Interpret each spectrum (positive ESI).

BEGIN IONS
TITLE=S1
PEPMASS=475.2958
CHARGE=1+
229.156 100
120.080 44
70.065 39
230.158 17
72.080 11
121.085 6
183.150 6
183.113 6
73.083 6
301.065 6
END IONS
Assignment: C25H39N4O5+; most likely C25H38N4O5 as [M+H]+. No structure assigned. Retention 3.7 min.
Chance of each structure for C25H38N4O5 [M+H]+: CCC(C)C(NC(=O)C1CCCN1C(=O)C(Cc1ccccc1)NC(=O)C(N)C(C)C)C(=O)O (in silico), p=12%; CC(C)CC(NC(=O)C1CCCN1C(=O)C(Cc1ccccc1)NC(=O)C(N)C(C)C)C(=O)O (in silico), p=5%; none of these, p=83%
Assigned peaks: 70.065 = C4H8N+; 72.080 = C4H10N+; 120.080 = C8H10N+; 183.113 = C9H15N2O2+; 229.156 = C14H19N3+•

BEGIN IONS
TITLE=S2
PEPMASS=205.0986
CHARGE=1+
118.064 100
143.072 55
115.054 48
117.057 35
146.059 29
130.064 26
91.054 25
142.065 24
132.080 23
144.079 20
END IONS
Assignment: [M+H]+ of Tryptophan (C11H12N2O2); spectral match. NC(Cc1c[nH]c2ccccc12)C(=O)O. Retention 1.0 min.
Assigned peaks: 91.054 = C7H7+; 115.054 = C9H7+; 117.057 = C8H7N+•; 118.064 = C8H8N+ (*c1c[nH]c2ccccc12); 130.064 = C9H8N+ indolylmethyl (quinolinium); 132.080 = C9H10N+ (*Cc1c[nH]c2ccccc12); 142.065 = C10H8N+; 143.072 = C10H9N+•; 144.079 = C10H10N+; 146.059 = C9H8NO+

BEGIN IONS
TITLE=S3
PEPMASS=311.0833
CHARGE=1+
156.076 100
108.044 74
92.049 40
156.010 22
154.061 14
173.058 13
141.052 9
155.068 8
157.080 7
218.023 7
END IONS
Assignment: C12H14N4O4S, seen as [M+H]+. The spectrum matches Sulfadimethoxine, COc1cc(NS(=O)(=O)c2ccc(N)cc2)nc(OC)n1 (MSI level 2). The isomer Sulfadoxine (COc1ncnc(NS(=O)(=O)c2ccc(N)cc2)c1OC) fits about as well. (Benzenoids / Benzene and substituted derivatives). Retention 3.9 min.
Assigned peaks: 92.049 = C6H6N+; 108.044 = C6H6NO+; 154.061 = C6H8N3O2+; 156.010 = C6H6NO2S+; 156.076 = C6H10N3O2+; 173.058 = C9H7N3O+•

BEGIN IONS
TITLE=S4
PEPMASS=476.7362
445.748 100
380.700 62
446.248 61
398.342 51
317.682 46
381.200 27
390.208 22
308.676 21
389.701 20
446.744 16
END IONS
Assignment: No annotation. Retention 4.1 min.

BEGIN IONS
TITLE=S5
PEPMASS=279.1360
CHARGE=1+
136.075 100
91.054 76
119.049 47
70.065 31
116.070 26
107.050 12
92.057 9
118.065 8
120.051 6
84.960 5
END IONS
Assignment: Formula C14H18N2O4, ion [M+H]+. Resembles tyrosyl-proline (c1cc(O)ccc1CC(N)C(=O)N1CCCC1C(=O)O) but not peak for peak; possibly an isomer. Class: Organic acids and derivatives / Carboxylic acids and derivatives. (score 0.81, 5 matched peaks). Retention 0.8 min.
Assigned peaks: 70.065 = C4H8N+; 91.054 = C7H7+; 116.070 = C5H10NO2+; 118.065 = C8H8N+; 119.049 = C8H7O+; 136.075 = C8H10NO+

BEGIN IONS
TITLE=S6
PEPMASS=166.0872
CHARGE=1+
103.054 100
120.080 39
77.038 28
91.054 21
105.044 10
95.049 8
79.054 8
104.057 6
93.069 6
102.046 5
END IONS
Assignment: Level 2: Phenylalanine | C9H11NO2 | [M+H]+ | c1(CC(N)C(=O)O)ccccc1. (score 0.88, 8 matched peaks). Retention 0.5 min.
Assigned peaks: 77.038 = C6H5+ phenyl; 79.054 = C6H7+ (*c1ccccc1); 91.054 = C7H7+ benzyl/tropylium; 93.069 = C7H9+ (*Cc1ccccc1); 103.054 = C8H7+; 120.080 = C8H10N+ phenylalanine immonium

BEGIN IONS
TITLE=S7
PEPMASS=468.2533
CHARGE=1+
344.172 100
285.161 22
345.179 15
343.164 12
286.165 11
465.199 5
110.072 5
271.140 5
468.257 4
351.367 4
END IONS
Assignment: Ion formula C26H34N3O5+; adduct and structure open. Possibly formed in the source. Retention 3.9 min.
Assigned peaks: 286.165 = C17H22N2O2+•; 343.164 = C19H23N2O4+; 344.172 = C19H24N2O4+•

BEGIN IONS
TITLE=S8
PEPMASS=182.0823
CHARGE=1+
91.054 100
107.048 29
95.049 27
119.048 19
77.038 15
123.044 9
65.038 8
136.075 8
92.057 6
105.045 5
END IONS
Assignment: Level 2: Tyrosine | C9H11NO3 | [M+H]+ | NC(Cc1ccc(O)cc1)C(=O)O Isomers are not excluded. Class: Carboxylic acids and derivatives. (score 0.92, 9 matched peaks). Retention 0.3 min.
Assigned peaks: 65.038 = C5H5+; 77.038 = C6H5+ phenyl; 91.054 = C7H7+ benzyl/tropylium; 95.049 = C6H7O+ (*c1ccc(O)cc1); 107.048 = C7H7O+ hydroxybenzyl; 119.048 = C8H7O+; 123.044 = C7H7O2+; 136.075 = C8H10NO+ tyrosine immonium

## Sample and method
Sample origin: Homo sapiens
MS platform: maXis
Preparation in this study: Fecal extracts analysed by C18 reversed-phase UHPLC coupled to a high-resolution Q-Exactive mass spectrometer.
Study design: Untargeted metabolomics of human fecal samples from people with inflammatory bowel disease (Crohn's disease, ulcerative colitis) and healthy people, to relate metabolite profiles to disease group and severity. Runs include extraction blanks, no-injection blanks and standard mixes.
Clinical group: ulcerative colitis
Material: feces
Project: IBD Severity Part 2 Human Samples
